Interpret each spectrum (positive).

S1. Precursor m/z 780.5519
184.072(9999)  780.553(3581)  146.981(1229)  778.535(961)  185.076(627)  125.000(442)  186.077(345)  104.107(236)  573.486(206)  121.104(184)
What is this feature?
C44H79NO8P+; most likely C44H78NO8P as [M+H]+. No structure assigned. RT = 15.5 min

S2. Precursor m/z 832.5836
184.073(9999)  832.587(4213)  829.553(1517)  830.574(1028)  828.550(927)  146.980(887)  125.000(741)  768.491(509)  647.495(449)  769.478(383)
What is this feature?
C48H83NO8P+; most likely C48H82NO8P as [M+H]+. No structure assigned. RT = 15.6 min

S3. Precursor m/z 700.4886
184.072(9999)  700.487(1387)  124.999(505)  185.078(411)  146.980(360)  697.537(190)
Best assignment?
C38H71NO8P+; most likely C38H70NO8P as [M+H]+. No structure assigned. RT = 15.6 min

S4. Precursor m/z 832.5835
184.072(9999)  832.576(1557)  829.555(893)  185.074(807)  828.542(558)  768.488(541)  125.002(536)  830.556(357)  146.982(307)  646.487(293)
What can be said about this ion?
C48H83NO8P+; most likely C48H82NO8P as [M+H]+. No structure assigned. RT = 15.6 min

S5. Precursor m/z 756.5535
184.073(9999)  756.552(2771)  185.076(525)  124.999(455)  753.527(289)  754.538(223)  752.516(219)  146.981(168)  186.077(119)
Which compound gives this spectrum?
[M+H]+ of PC 34:3, C42H78NO8P (rule-based lipid annotation). Only the total of carbons and double bonds is known. RT = 15.6 min

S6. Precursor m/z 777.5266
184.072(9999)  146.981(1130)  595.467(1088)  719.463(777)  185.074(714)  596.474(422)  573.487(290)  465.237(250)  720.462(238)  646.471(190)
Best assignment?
No annotation. RT = 15.6 min

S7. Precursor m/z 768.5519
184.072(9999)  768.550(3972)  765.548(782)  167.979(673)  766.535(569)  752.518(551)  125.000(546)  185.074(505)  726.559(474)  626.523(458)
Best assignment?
Fragment formulas: 752.518 C42H75NO8P+, 626.523 C37H73NO4P+. C43H79NO8P+; most likely C43H78NO8P as [M+H]+. No structure assigned. Likely class: Glycerophospholipids. RT = 15.7 min

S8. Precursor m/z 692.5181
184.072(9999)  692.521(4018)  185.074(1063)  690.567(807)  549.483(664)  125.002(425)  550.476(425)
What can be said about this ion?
phosphatidylcholine; PC 29:0; C37H74NO8P; [M+H]+. RT = 15.7 min

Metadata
Sample origin: Homo sapiens
Acquired on: maXis
Extract: ethyl acetate:methanol:water 2:2:1
Material: lung tissue
Clinical group: cystic fibrosis
Dataset: Cystic Fibrosis Human lung tissue
Repository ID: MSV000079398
